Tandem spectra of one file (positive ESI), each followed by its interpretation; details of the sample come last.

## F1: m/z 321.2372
67.056,26|69.068,30|81.071,59 <C6H9+>|83.087,25|93.071,54 <C7H9+>|95.086,42 <C7H11+>|97.066,27 <C6H9O+>|105.070,26 <C8H9+>|107.085,79 <C8H11+>|109.101,100 <C8H13+>|111.081,28 <C7H11O+>|119.086,42 <C9H11+>|121.102,64 <C9H13+>|123.081,38 <C8H11O+>|123.116,42 <C9H15+>|131.088,22|133.101,37 <C10H13+>|135.116,37 <C10H15+>|137.098,35 <C9H13O+>|145.100,38 <C11H13+>|147.115,41 <C11H15+>|149.096,23 <C10H13O+>|149.131,34 <C11H17+>|159.116,26 <C12H15+>|161.129,38|163.109,24|165.128,24 <C11H17O+>|173.133,46 <C13H17+>|175.148,37 <C13H19+>|187.146,19 <C14H19+>|201.129,20|201.162,40 <C15H21+>|219.136,19 <C14H19O2+>|257.221,24|285.222,24 <C20H29O+>|303.230,28 <C20H31O2+>
Call: The ion is C20H33O3+. (p = 1.00). Retention time: 754 s.

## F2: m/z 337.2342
67.053,22 <C5H7+>|69.068,18 <C5H9+>|79.053,18 <C6H7+>|81.070,52 <C6H9+>|83.085,15 <C6H11+>|91.055,16 <C7H7+>|93.070,58 <C7H9+>|95.086,53 <C7H11+>|105.070,21 <C8H9+>|107.086,89 <C8H11+>|109.067,18|109.101,57 <C8H13+>|119.086,66 <C9H11+>|121.101,46 <C9H13+>|123.081,24 <C8H11O+>|123.115,17 <C9H15+>|131.088,18|133.103,26|135.082,14 <C9H11O+>|135.117,35 <C10H15+>|137.096,100 <C9H13O+>|145.103,19 <C11H13+>|147.079,17 <C10H11O+>|147.118,39 <C11H15+>|149.097,15 <C10H13O+>|149.132,30 <C11H17+>|159.117,30 <C12H15+>|161.133,17 <C12H17+>|163.112,15 <C11H15O+>|165.091,30 <C10H13O2+>|173.134,15 <C13H17+>|175.114,13|175.145,17|185.133,13 <C14H17+>|189.162,15 <C14H21+>|199.149,19
Call: The ion is C20H33O4+. This ion alone may not settle the call. (p = 0.92). Retention time: 761 s.

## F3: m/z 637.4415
93.069,6 <C7H9+>|95.082,11|109.100,7 <C8H13+>|121.104,7|123.118,8 <C9H15+>|135.122,10|139.065,6|147.119,6|163.113,8 <C11H15O+>|166.091,6|167.031,6|173.140,7|175.151,7|190.160,6|193.130,10|199.155,7|209.122,11|213.163,10 <C16H21+>|219.143,7|241.152,9|245.150,14|255.212,57 <C19H27+>|256.221,11|257.220,7|273.222,32 <C19H29O+>|274.224,7|274.273,7|283.206,17 <C20H27O+>|284.211,7|301.216,98 <C20H29O2+>|302.219,23|303.224,11|319.225,100 <C20H31O3+>|320.233,24|320.289,9|333.203,6 <C20H29O4+>
Call: The ion is C40H61O6+. (p = 0.90). Retention time: 783 s.

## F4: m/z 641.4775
81.072,5|83.055,5|93.069,4 <C7H9+>|109.101,15 <C8H13+>|135.118,10 <C10H15+>|139.110,4|149.128,21|150.138,5|151.123,5|153.093,5|159.110,5|161.135,6|163.110,7 <C11H15O+>|163.144,4|179.106,6 <C11H15O2+>|184.162,4|187.146,4 <C14H19+>|193.161,7|199.147,5 <C15H19+>|201.165,11 <C15H21+>|221.148,6|235.159,4|247.173,8|257.226,12 <C19H29+>|267.216,12|285.218,26 <C20H29O+>|286.223,8|303.232,100 <C20H31O2+>|304.239,22|305.235,5|305.303,4|321.241,28 <C20H33O3+>|322.282,8|623.471,28 <C40H63O5+>|624.500,21|625.458,4
Call: The ion is C40H65O6+. (p = 0.92). Retention time: 1260 s.

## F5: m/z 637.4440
69.073,6|81.066,6|95.086,10 <C7H11+>|107.090,6|109.102,8 <C8H13+>|121.093,7|135.117,13 <C10H15+>|147.114,8|149.134,10 <C11H17+>|161.122,6|163.106,12|165.090,8 <C10H13O2+>|185.130,6 <C14H17+>|194.116,6|199.141,6|203.169,6|209.118,7 <C12H17O3+>|213.163,8 <C16H21+>|231.208,6|233.151,7 <C15H21O2+>|239.209,6|245.153,12 <C16H21O2+>|245.226,8 <C18H29+>|246.147,7|255.211,48 <C19H27+>|256.206,11|273.219,44 <C19H29O+>|274.230,10|275.240,6 <C19H31O+>|283.205,25 <C20H27O+>|301.217,100 <C20H29O2+>|302.218,17|303.119,6|303.233,8 <C20H31O2+>|319.226,100 <C20H31O3+>|320.226,23
Call: The ion is C40H61O6+. (p = 0.94). Retention time: 782 s.

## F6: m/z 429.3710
69.073,3|71.088,4|81.070,3|85.100,4|135.128,3|142.140,3|149.091,12|163.115,9|165.090,100 <C10H13O2+>|166.094,9|175.120,4|177.097,6|179.109,3|187.111,3|191.111,10|193.118,4|201.123,4|203.140,4|205.123,16 <C13H17O2+>|206.129,4|219.138,11 <C14H19O2+>|234.151,3|247.166,4 <C16H23O2+>|275.208,4|289.216,4|303.233,7 <C20H31O2+>|401.346,3|429.373,20 <precursor>
Call: The ion is C29H49O2+. Likely class: Prenol lipids. (p = 0.98). Retention time: 1538 s.
Possible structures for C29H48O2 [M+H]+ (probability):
Cc1c(C)c2c(c(C)c1O)CCC(C)(C=CCC(C)CCCC(C)CCCC(C)C)O2: 0.26
something else: 0.74

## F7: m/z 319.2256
67.056,15 <C5H7+>|79.055,29 <C6H7+>|81.070,36 <C6H9+>|91.058,11|93.070,55 <C7H9+>|95.085,50 <C7H11+>|105.070,21 <C8H9+>|107.088,49|109.064,14 <C7H9O+>|109.102,42 <C8H13+>|111.082,14|119.087,41 <C9H11+>|120.090,11|121.102,50 <C9H13+>|123.079,25 <C8H11O+>|123.118,14 <C9H15+>|131.088,15|133.101,32 <C10H13+>|135.119,16|137.096,100 <C9H13O+>|147.082,19 <C10H11O+>|147.118,15 <C11H15+>|149.102,11|149.132,18 <C11H17+>|157.100,12 <C12H13+>|159.120,18|161.136,19|163.114,18|163.143,11|165.092,56 <C10H13O2+>|173.131,13 <C13H17+>|189.128,11 <C13H17O+>|199.145,12|201.123,12|213.163,11 <C16H21+>|265.200,16
Call: The ion is C20H31O3+. (p = 0.99). Retention time: 761 s.

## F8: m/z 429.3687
71.087,7 <C5H11+>|83.084,5 <C6H11+>|85.104,5|95.083,11|96.093,4|97.098,7|109.102,4 <C8H13+>|149.093,4|151.081,4|163.111,19 <C11H15O+>|165.091,100 <C10H13O2+>|166.092,13|175.102,4|175.141,4|177.092,8 <C11H13O2+>|177.134,4|177.199,5|189.135,4|191.105,21 <C12H15O2+>|192.115,4|201.128,4 <C14H17O+>|203.130,5|205.122,21 <C13H17O2+>|205.158,4 <C14H21O+>|219.138,9 <C14H19O2+>|220.150,4|233.149,9|345.282,4|411.364,4|429.369,25 <precursor>
Call: The ion is C29H49O2+. Likely class: Prenol lipids. (p = 0.99). Retention time: 1535 s.
Possible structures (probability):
Cc1c(C)c2c(c(C)c1O)C=CC(C)(CCCC(C)CCCC(C)CCCC(C)C)O2 as [M+H]+: 0.12
Tocopherylquinone, CC1=C(C)C(=O)C(CCC(C)(O)CCCC(C)CCCC(C)CCCC(C)C)=C(C)C1=O as [M+H-H2O]+: 0.09
Cc1c(C)c2c(c(C)c1O)CCC(C)(CCCC(C)CCCC(C)CCCC(C)(C)O)O2 as [M+H-H2O]+: 0.04
13-hydroxy-alpha-tocopherol, Cc1c(C)c2c(c(C)c1O)CCC(C)(CCCC(C)CCCC(C)CCCC(C)CO)O2 as [M+H-H2O]+: 0.03
something else: 0.72

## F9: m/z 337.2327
69.071,19 <C5H9+>|81.070,49 <C6H9+>|83.088,18|91.054,16 <C7H7+>|93.070,71 <C7H9+>|95.086,92 <C7H11+>|99.079,20 <C6H11O+>|105.070,31 <C8H9+>|107.086,61 <C8H11+>|109.101,100 <C8H13+>|119.085,38 <C9H11+>|121.100,81 <C9H13+>|123.117,61 <C9H15+>|125.096,17 <C8H13O+>|131.086,27 <C10H11+>|133.101,42 <C10H13+>|135.116,41 <C10H15+>|137.134,21 <C10H17+>|145.100,28 <C11H13+>|147.082,20 <C10H11O+>|147.118,52 <C11H15+>|149.097,21 <C10H13O+>|151.151,17|155.109,32|159.117,27 <C12H15+>|161.130,44 <C12H17+>|163.143,17|165.089,16 <C10H13O2+>|173.132,30 <C13H17+>|175.145,29|185.134,19 <C14H17+>|203.143,19 <C14H19O+>|227.170,18|255.211,21 <C19H27+>|301.207,30|319.229,16 <C20H31O3+>
Call: The ion is C20H33O4+. (p = 1.00). Retention time: 748 s.

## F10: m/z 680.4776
513.046,5|551.295,7|551.349,11|552.331,6|607.390,45 <C38H56O4P+>|608.365,18|608.532,7|609.371,6|663.450,100 <C42H64O4P+>|664.461,51|665.455,10|677.310,6
Call: The ion is C42H67NO4P+. This ion alone may not settle the call. (p = 0.93). Retention time: 1562 s.

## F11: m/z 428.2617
67.052,14|95.049,61 <C6H7O+>|95.084,35 <C7H11+>|113.096,71 <C7H13O+>|114.098,10|119.054,9|119.083,26|123.117,12 <C9H15+>|133.102,18 <C10H13+>|163.107,9|173.129,15|175.150,38 <C13H19+>|177.125,18|191.144,61 <C13H19O+>|192.144,18|201.128,100 <C14H17O+>|202.131,18|203.141,19 <C14H19O+>|219.140,68 <C14H19O2+>|220.134,10 <C13H18NO2+>|231.137,21 <C15H19O2+>|237.145,49|238.145,9 <C13H20NO3+>|241.193,13|251.173,12|255.162,18 <C14H23O4+>|265.141,10 <C15H21O4+>|269.192,19 <C19H25O+>|287.210,11|297.175,85|298.173,15|315.194,47 <C20H27O3+>|316.204,16|333.205,15 <C20H29O4+>|375.216,57 <C22H31O5+>|376.217,12
Call: The ion is C22H38NO7+. Likely class: Prenol lipids. (p = 1.00). Retention time: 794 s.

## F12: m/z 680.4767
344.257,2|495.270,5 <C30H40O4P+>|495.352,2|551.324,6 <C34H48O4P+>|552.333,3|553.347,2|607.390,49 <C38H56O4P+>|608.390,20 <C37H55NO4P+>|609.409,4|663.453,100 <C42H64O4P+>|663.769,3|664.454,64 <C41H63NO4P+>|664.626,2|665.459,11
Call: The ion is C42H67NO4P+. This ion alone may not settle the call. (p = 0.91). Retention time: 1564 s.

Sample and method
Organism: Eremophila fraseri
MS platform: micrOTOF-Q II
Study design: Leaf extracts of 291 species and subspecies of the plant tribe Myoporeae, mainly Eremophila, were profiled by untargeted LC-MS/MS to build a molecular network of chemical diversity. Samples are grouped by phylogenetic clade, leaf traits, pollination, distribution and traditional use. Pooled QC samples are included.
Sample metadata: phylogenetic clade: h11; setting: eremean; material: leaf extract
Project: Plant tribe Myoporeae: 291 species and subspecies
